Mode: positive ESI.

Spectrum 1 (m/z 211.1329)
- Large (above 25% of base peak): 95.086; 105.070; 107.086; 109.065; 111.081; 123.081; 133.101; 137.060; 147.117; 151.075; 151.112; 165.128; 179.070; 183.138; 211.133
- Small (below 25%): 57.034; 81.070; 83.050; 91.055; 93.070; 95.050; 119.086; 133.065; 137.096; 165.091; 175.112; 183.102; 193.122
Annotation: C12H19O3+; most likely C12H18O3 as [M+H]+. No structure assigned. It comes off at 351 s.
Peak formulas, by exact mass: 57.034 = C3H5O+ | 81.070 = C6H9+ | 83.050 = C5H7O+ | 91.055 = C7H7+ | 93.070 = C7H9+ | 95.050 = C6H7O+ | 95.086 = C7H11+ | 105.070 = C8H9+ | 107.086 = C8H11+ | 109.065 = C7H9O+ | 111.081 = C7H11O+ | 119.086 = C9H11+ loss of C3H8O3 | 123.081 = C8H11O+ loss of C4H8O2 | 133.065 = C9H9O+ loss of C3H10O2 | 133.101 = C10H13+ loss of C2H6O3 | 137.060 = C8H9O2+ loss of C4H10O | 137.096 = C9H13O+ loss of C3H6O2 | 147.117 = C11H15+ loss of CH2O2 + H2O | 151.075 = C9H11O2+ loss of C3H8O | 151.112 = C10H15O+ loss of C2H4O2 | 165.091 = C10H13O2+ loss of C2H6O | 165.128 = C11H17O+ loss of CH2O2 | 175.112 = C12H15O+ loss of 2 H2O | 183.102 = C10H15O3+ loss of C2H4 | 183.138 = C11H19O2+ loss of CO | 193.122 = C12H17O2+ loss of H2O | 211.133 = C12H19O3+ (precursor)

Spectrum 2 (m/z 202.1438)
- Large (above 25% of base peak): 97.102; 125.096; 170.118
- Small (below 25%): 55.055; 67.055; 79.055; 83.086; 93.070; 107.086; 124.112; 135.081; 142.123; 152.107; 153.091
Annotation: Composition C10H20NO3+; not identified further. Likely class: Fatty Acyls. It comes off at 336 s.
Peak formulas, by exact mass: 55.055 = C4H7+ | 67.055 = C5H7+ | 79.055 = C6H7+ | 83.086 = C6H11+ | 93.070 = C7H9+ | 97.102 = C7H13+ | 107.086 = C8H11+ loss of C2H9NO3 | 124.112 = C8H14N+ loss of C2H6O3 | 125.096 = C8H13O+ loss of C2H7NO2 | 135.081 = C9H11O+ loss of CH9NO2 | 142.123 = C8H16NO+ loss of C2H4O2 | 152.107 = C9H14NO+ loss of CH6O2 | 153.091 = C9H13O2+ loss of CH7NO | 170.118 = C9H16NO2+ loss of CH4O

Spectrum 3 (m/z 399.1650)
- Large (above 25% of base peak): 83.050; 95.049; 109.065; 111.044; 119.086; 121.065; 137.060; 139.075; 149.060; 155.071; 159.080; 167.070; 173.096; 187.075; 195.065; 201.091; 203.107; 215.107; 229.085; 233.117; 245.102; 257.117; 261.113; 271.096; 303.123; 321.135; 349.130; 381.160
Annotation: C19H27O9+; most likely C19H26O9 as [M+H]+. No structure assigned. It comes off at 335 s.
Peak formulas, by exact mass: 83.050 = C5H7O+ | 95.049 = C6H7O+ | 109.065 = C7H9O+ | 111.044 = C6H7O2+ | 119.086 = C9H11+ | 121.065 = C8H9O+ | 137.060 = C8H9O2+ | 139.075 = C8H11O2+ | 149.060 = C9H9O2+ | 155.071 = C8H11O3+ | 159.080 = C11H11O+ | 167.070 = C9H11O3+ | 173.096 = C12H13O+ | 187.075 = C12H11O2+ | 195.065 = C10H11O4+ | 201.091 = C13H13O2+ | 203.107 = C13H15O2+ | 215.107 = C14H15O2+ | 233.117 = C14H17O3+ | 245.102 = C11H17O6+ | 261.113 = C15H17O4+ | 303.123 = C17H19O5+ loss of C2H8O4 | 321.135 = C17H21O6+ loss of C2H6O3 | 349.130 = C18H21O7+ loss of CH6O2

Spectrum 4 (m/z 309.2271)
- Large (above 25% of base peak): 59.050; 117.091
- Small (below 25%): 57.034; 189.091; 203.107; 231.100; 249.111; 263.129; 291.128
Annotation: C15H33O6+; most likely C15H32O6 as [M+H]+. No structure assigned. Likely class: Organooxygen compounds. It comes off at 327 s.
Structure candidates for C15H32O6 [M+H]+, most likely first: 28% PPG (5), CC(O)COC(C)COC(C)COC(C)COC(C)CO | 8% CC(O)COCC(C)OC(C)COCC(C)OC(C)CO | 4% CC(O)COC(C)COCC(C)OCC(C)OCC(C)O | 3% OCCCOCCCOCCCOCCCOCCCO | 57% none of these
Peak formulas, by exact mass: 57.034 = C3H5O+ | 59.050 = C3H7O+ | 117.091 = C6H13O2+

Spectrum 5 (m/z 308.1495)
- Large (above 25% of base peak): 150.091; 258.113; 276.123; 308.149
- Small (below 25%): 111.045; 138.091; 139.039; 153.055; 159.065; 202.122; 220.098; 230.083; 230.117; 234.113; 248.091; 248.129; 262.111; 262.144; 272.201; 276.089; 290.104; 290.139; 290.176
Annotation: C16H22NO5+; most likely C16H21NO5 as [M+H]+. No structure assigned. It comes off at 342 s.
Peak formulas, by exact mass: 138.091 = C8H12NO+ | 139.039 = C7H7O3+ | 150.091 = C9H12NO+ | 153.055 = C8H9O3+ | 159.065 = C7H11O4+ | 202.122 = C13H16NO+ | 230.117 = C14H16NO2+ loss of C2H6O3 | 234.113 = C13H16NO3+ loss of C3H6O2 | 248.129 = C14H18NO3+ loss of C2H4O2 | 258.113 = C15H16NO3+ loss of CH6O2 | 262.144 = C15H20NO3+ loss of CH2O2 | 290.139 = C16H20NO4+ loss of H2O | 308.149 = C16H22NO5+ (precursor)

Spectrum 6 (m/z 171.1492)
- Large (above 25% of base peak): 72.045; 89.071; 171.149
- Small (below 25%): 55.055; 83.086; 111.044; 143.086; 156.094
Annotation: C9H19N2O+; most likely C9H18N2O as [M+H]+. No structure assigned. It comes off at 338 s.
Structure candidates for C9H18N2O [M+H]+, most likely first: 24% 3-Cyclohexyl-1,1-dimethylurea, CN(C)C(=O)NC1CCCCC1 | 76% none of these
Peak formulas, by exact mass: 55.055 = C4H7+ | 72.045 = C3H6NO+ loss of C6H13N | 83.086 = C6H11+ loss of C3H8N2O | 89.071 = C3H9N2O+ loss of C6H10 | 171.149 = C9H19N2O+ (precursor)

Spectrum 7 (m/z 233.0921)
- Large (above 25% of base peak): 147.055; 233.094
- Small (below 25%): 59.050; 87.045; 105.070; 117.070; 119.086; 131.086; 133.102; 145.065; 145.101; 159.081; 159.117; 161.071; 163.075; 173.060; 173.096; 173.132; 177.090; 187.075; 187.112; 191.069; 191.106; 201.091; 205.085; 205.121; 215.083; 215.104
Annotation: C12H13N2O3+; most likely C12H12N2O3 as [M+H]+. No structure assigned. It comes off at 325 s.
Peak formulas, by exact mass: 59.050 = C3H7O+ | 87.045 = C4H7O2+ | 105.070 = C8H9+ | 117.070 = C9H9+ | 119.086 = C9H11+ | 131.086 = C10H11+ | 133.102 = C10H13+ loss of C2N2O3 | 145.065 = C10H9O+ loss of C2H4N2O2 | 145.101 = C11H13+ loss of CN2O3 | 147.055 = C8H7N2O+ loss of C4H6O2 | 159.081 = C11H11O+ loss of CH2N2O2 | 161.071 = C9H9N2O+ loss of C3H4O2 | 163.075 = C10H11O2+ loss of C2H2N2O | 173.060 = C11H9O2+ loss of CH4N2O | 215.083 = C12H11N2O2+ loss of H2O | 233.094 = C12H13N2O3+ (precursor)

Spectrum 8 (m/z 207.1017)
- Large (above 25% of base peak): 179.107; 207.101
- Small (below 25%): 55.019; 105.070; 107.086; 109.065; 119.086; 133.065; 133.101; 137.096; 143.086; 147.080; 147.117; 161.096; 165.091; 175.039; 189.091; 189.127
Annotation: Composition C12H15O3+; not identified further. It comes off at 351 s.
Peak formulas, by exact mass: 105.070 = C8H9+ | 109.065 = C7H9O+ loss of C5H6O2 | 119.086 = C9H11+ loss of C3H4O3 | 133.101 = C10H13+ loss of C2H2O3 | 143.086 = C11H11+ loss of CH2O2 + H2O | 147.080 = C10H11O+ loss of C2H4O2 | 161.096 = C11H13O+ loss of CH2O2 | 165.091 = C10H13O2+ loss of C2H2O | 179.107 = C11H15O2+ loss of CO | 189.091 = C12H13O2+ loss of H2O | 207.101 = C12H15O3+ (precursor)

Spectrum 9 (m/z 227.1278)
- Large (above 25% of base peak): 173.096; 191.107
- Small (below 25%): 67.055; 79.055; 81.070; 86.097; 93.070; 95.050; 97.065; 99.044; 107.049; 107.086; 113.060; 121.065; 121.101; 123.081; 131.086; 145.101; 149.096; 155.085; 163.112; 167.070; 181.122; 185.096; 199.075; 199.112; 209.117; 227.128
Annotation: Composition C12H19O4+; not identified further. It comes off at 340 s.
Peak formulas, by exact mass: 81.070 = C6H9+ | 95.050 = C6H7O+ | 97.065 = C6H9O+ | 107.049 = C7H7O+ | 107.086 = C8H11+ | 121.065 = C8H9O+ | 121.101 = C9H13+ | 131.086 = C10H11+ loss of C2H8O4 | 145.101 = C11H13+ loss of CH6O4 | 149.096 = C10H13O+ loss of C2H6O3 | 155.085 = C12H11+ loss of H8O4 | 163.112 = C11H15O+ loss of CH2O2 + H2O | 167.070 = C9H11O3+ loss of C3H8O | 173.096 = C12H13O+ loss of 3 H2O | 181.122 = C11H17O2+ loss of CH2O2 | 191.107 = C12H15O2+ loss of 2 H2O | 227.128 = C12H19O4+ (precursor)

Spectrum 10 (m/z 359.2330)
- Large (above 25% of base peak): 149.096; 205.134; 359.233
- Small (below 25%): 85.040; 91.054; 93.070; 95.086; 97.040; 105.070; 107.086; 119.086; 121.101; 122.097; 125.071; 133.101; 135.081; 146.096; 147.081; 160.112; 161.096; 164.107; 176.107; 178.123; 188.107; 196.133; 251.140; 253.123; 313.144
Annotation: Composition C21H31N2O3+; not identified further. It comes off at 331 s.
Peak formulas, by exact mass: 85.040 = C3H5N2O+ | 91.054 = C7H7+ | 93.070 = C7H9+ | 95.086 = C7H11+ | 97.040 = C4H5N2O+ | 105.070 = C8H9+ | 107.086 = C8H11+ | 119.086 = C9H11+ | 121.101 = C9H13+ | 122.097 = C8H12N+ | 125.071 = C6H9N2O+ | 133.101 = C10H13+ | 135.081 = C9H11O+ | 146.096 = C10H12N+ | 147.081 = C10H11O+ | 149.096 = C10H13O+ | 160.112 = C11H14N+ | 161.096 = C11H13O+ | 164.107 = C10H14NO+ | 176.107 = C11H14NO+ | 178.123 = C11H16NO+ | 188.107 = C12H14NO+ | 196.133 = C11H18NO2+ | 205.134 = C12H17N2O+ | 251.140 = C13H19N2O3+ | 359.233 = C21H31N2O3+ (precursor)

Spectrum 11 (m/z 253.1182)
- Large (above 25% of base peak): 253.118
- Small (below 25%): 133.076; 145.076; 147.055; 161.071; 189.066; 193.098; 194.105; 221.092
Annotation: Composition C12H17N2O4+; not identified further. It comes off at 339 s.
Peak formulas, by exact mass: 133.076 = C8H9N2+ | 147.055 = C8H7N2O+ | 161.071 = C9H9N2O+ loss of C3H8O3 | 189.066 = C10H9N2O2+ loss of C2H8O2 | 193.098 = C10H13N2O2+ loss of C2H4O2 | 194.105 = C10H14N2O2+• | 221.092 = C11H13N2O3+ loss of CH4O | 253.118 = C12H17N2O4+ (precursor)

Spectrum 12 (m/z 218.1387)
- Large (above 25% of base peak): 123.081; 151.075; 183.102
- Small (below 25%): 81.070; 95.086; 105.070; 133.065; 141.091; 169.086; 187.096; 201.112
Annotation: Composition C10H20NO4+; not identified further. It comes off at 344 s.
Peak formulas, by exact mass: 95.086 = C7H11+ | 105.070 = C8H9+ | 123.081 = C8H11O+ loss of C2H9NO3 | 141.091 = C8H13O2+ loss of C2H7NO2 | 151.075 = C9H11O2+ loss of CH9NO2 | 169.086 = C9H13O3+ loss of CH7NO | 183.102 = C10H15O3+ loss of H2O + NH3 | 187.096 = C9H15O4+ loss of CH5N | 201.112 = C10H17O4+ loss of NH3

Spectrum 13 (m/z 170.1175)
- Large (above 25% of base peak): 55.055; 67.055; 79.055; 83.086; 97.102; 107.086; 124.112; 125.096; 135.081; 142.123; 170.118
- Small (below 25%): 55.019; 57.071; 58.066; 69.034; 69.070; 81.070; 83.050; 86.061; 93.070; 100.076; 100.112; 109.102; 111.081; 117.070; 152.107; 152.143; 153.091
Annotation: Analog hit: Azelaic acid | O=C(O)CCCCCCCC(=O)O | [M+H-H2O]+ | delta -0.9840 | +HN -O. That gives C9H16NO2+. The scaffold is a hypothesis. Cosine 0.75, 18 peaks. It comes off at 336 s.
Peak formulas, by exact mass: 55.019 = C3H3O+ | 55.055 = C4H7+ | 58.066 = C3H8N+ | 67.055 = C5H7+ | 69.034 = C4H5O+ | 69.070 = C5H9+ | 79.055 = C6H7+ loss of C3H9NO2 | 81.070 = C6H9+ loss of C3H7NO2 | 83.050 = C5H7O+ loss of C4H9NO | 83.086 = C6H11+ loss of C3H5NO2 | 86.061 = C4H8NO+ loss of C5H8O | 93.070 = C7H9+ loss of C2H7NO2 | 97.102 = C7H13+ loss of C2H3NO2 | 100.112 = C6H14N+ loss of C3H2O2 | 107.086 = C8H11+ loss of CH5NO2 | 111.081 = C7H11O+ loss of C2H5NO | 124.112 = C8H14N+ loss of CH2O2 | 125.096 = C8H13O+ loss of CH3NO | 135.081 = C9H11O+ loss of H2O + NH3 | 170.118 = C9H16NO2+ (precursor)

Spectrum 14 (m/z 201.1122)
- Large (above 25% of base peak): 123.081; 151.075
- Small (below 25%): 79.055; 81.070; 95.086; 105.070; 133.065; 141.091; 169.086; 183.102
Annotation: Composition C10H17O4+; not identified further. It comes off at 343 s.
Peak formulas, by exact mass: 79.055 = C6H7+ | 81.070 = C6H9+ | 95.086 = C7H11+ | 105.070 = C8H9+ loss of C2H8O4 | 123.081 = C8H11O+ loss of C2H6O3 | 133.065 = C9H9O+ loss of CH8O3 | 141.091 = C8H13O2+ loss of C2H4O2 | 151.075 = C9H11O2+ loss of CH6O2 | 183.102 = C10H15O3+ loss of H2O

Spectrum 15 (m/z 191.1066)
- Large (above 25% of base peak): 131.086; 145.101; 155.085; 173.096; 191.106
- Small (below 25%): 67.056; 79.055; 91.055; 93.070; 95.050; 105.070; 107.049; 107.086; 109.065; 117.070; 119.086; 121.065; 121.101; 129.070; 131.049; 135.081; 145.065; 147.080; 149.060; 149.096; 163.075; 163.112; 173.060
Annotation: Composition C12H15O2+; not identified further. Possibly an in-source product of scan 9. It comes off at 339 s.
Peak formulas, by exact mass: 79.055 = C6H7+ | 91.055 = C7H7+ | 93.070 = C7H9+ loss of C5H6O2 | 95.050 = C6H7O+ loss of C6H8O | 105.070 = C8H9+ loss of C4H6O2 | 107.049 = C7H7O+ loss of C5H8O | 107.086 = C8H11+ loss of C4H4O2 | 109.065 = C7H9O+ loss of C5H6O | 117.070 = C9H9+ loss of C3H6O2 | 119.086 = C9H11+ loss of C3H4O2 | 121.065 = C8H9O+ loss of C4H6O | 121.101 = C9H13+ loss of C3H2O2 | 129.070 = C10H9+ loss of C2H6O2 | 131.049 = C9H7O+ loss of C3H8O | 131.086 = C10H11+ loss of C2H4O2 | 135.081 = C9H11O+ loss of C3H4O | 145.065 = C10H9O+ loss of C2H6O | 145.101 = C11H13+ loss of CH2O2 | 147.080 = C10H11O+ loss of C2H4O | 149.060 = C9H9O2+ loss of C3H6 | 149.096 = C10H13O+ loss of C2H2O | 155.085 = C12H11+ loss of 2 H2O | 163.075 = C10H11O2+ loss of C2H4 | 163.112 = C11H15O+ loss of CO | 173.096 = C12H13O+ loss of H2O | 191.106 = C12H15O2+ (precursor)

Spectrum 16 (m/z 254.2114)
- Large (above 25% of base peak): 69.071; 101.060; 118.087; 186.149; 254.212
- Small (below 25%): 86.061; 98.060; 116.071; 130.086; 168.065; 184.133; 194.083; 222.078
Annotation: Composition C15H28NO2+; not identified further. It comes off at 350 s.
Peak formulas, by exact mass: 69.071 = C5H9+ | 101.060 = C5H9O2+ | 118.087 = C5H12NO2+ | 130.086 = C6H12NO2+ | 184.133 = C10H18NO2+ loss of C5H10 | 186.149 = C10H20NO2+ loss of C5H8 | 254.212 = C15H28NO2+ (precursor)

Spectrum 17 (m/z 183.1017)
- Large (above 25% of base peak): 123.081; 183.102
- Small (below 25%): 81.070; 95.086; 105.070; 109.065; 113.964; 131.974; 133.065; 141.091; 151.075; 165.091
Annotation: Composition C10H15O3+; not identified further. It comes off at 326 s.
Peak formulas, by exact mass: 95.086 = C7H11+ loss of C3H4O3 | 105.070 = C8H9+ loss of C2H6O3 | 109.065 = C7H9O+ loss of C3H6O2 | 123.081 = C8H11O+ loss of C2H4O2 | 133.065 = C9H9O+ loss of CH6O2 | 151.075 = C9H11O2+ loss of CH4O | 165.091 = C10H13O2+ loss of H2O | 183.102 = C10H15O3+ (precursor)

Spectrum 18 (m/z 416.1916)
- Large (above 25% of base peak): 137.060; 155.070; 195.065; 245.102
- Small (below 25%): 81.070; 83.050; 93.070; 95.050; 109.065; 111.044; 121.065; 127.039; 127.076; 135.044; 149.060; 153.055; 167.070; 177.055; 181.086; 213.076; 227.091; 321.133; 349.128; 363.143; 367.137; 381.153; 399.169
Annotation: C19H30NO9+; most likely C19H26O9 as [M+NH4]+. No structure assigned. It comes off at 334 s.
Peak formulas, by exact mass: 81.070 = C6H9+ | 109.065 = C7H9O+ | 111.044 = C6H7O2+ | 121.065 = C8H9O+ | 127.039 = C6H7O3+ | 127.076 = C7H11O2+ | 135.044 = C8H7O2+ | 137.060 = C8H9O2+ | 149.060 = C9H9O2+ | 153.055 = C8H9O3+ | 155.070 = C8H11O3+ | 167.070 = C9H11O3+ | 177.055 = C10H9O3+ | 195.065 = C10H11O4+ | 213.076 = C10H13O5+ | 227.091 = C11H15O5+ | 245.102 = C11H17O6+

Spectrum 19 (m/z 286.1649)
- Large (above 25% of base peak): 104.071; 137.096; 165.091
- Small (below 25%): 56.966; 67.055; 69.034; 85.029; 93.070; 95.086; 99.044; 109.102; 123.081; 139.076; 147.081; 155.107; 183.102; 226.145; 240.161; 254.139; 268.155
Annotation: Composition C14H24NO5+; not identified further. It comes off at 342 s.
Peak formulas, by exact mass: 69.034 = C4H5O+ | 85.029 = C4H5O2+ | 95.086 = C7H11+ | 104.071 = C4H10NO2+ | 109.102 = C8H13+ | 137.096 = C9H13O+ | 139.076 = C8H11O2+ | 155.107 = C9H15O2+ | 165.091 = C10H13O2+ | 183.102 = C10H15O3+ | 240.161 = C13H22NO3+ loss of CH2O2 | 254.139 = C13H20NO4+ loss of CH4O | 268.155 = C14H22NO4+ loss of H2O

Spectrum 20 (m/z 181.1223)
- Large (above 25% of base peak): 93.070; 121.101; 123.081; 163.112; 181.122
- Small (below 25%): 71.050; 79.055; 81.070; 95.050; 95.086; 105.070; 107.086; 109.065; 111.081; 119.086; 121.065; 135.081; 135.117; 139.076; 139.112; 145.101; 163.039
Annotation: Composition C11H17O2+; not identified further. It comes off at 339 s.
Peak formulas, by exact mass: 71.050 = C4H7O+ | 79.055 = C6H7+ | 81.070 = C6H9+ | 93.070 = C7H9+ loss of C4H8O2 | 95.086 = C7H11+ loss of C4H6O2 | 105.070 = C8H9+ loss of C3H8O2 | 107.086 = C8H11+ loss of C3H6O2 | 109.065 = C7H9O+ loss of C4H8O | 111.081 = C7H11O+ loss of C4H6O | 119.086 = C9H11+ loss of C2H6O2 | 121.065 = C8H9O+ loss of C3H8O | 121.101 = C9H13+ loss of C2H4O2 | 123.081 = C8H11O+ loss of C3H6O | 135.081 = C9H11O+ loss of C2H6O | 135.117 = C10H15+ loss of CH2O2 | 139.076 = C8H11O2+ loss of C3H6 | 145.101 = C11H13+ loss of 2 H2O | 163.112 = C11H15O+ loss of H2O | 181.122 = C11H17O2+ (precursor)

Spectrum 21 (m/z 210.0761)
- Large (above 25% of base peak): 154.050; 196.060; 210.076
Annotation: Composition C10H12NO4+; not identified further. It comes off at 341 s.
Peak formulas, by exact mass: 154.050 = C7H8NO3+ loss of C3H4O | 196.060 = C9H10NO4+ loss of CH2 | 210.076 = C10H12NO4+ (precursor)

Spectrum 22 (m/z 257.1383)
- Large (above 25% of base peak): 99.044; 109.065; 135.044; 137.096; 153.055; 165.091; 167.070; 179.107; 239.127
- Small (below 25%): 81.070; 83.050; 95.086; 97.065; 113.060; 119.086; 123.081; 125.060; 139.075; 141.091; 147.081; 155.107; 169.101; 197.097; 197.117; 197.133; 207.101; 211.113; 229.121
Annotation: C13H21O5+; most likely C13H20O5 as [M+H]+. No structure assigned. It comes off at 341 s.
Peak formulas, by exact mass: 81.070 = C6H9+ | 83.050 = C5H7O+ | 95.086 = C7H11+ | 97.065 = C6H9O+ | 99.044 = C5H7O2+ | 109.065 = C7H9O+ | 113.060 = C6H9O2+ | 119.086 = C9H11+ | 123.081 = C8H11O+ | 125.060 = C7H9O2+ | 135.044 = C8H7O2+ | 137.096 = C9H13O+ | 139.075 = C8H11O2+ | 141.091 = C8H13O2+ | 147.081 = C10H11O+ | 153.055 = C8H9O3+ | 155.107 = C9H15O2+ | 165.091 = C10H13O2+ loss of C3H8O3 | 167.070 = C9H11O3+ loss of C4H10O2 | 179.107 = C11H15O2+ loss of C2H6O3 | 197.117 = C11H17O3+ loss of C2H4O2 | 207.101 = C12H15O3+ loss of CH6O2

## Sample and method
Source given for the study: dissolved organic matter
Instrument: Q Exactive Plus
Preparation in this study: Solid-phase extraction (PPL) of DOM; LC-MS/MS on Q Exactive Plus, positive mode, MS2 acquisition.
Material: dissolved organic matter, PPL extract
Data set: NIOZ data for DOM interlaboratory study
Keywords: NIOZ DOM interlaboratory study data
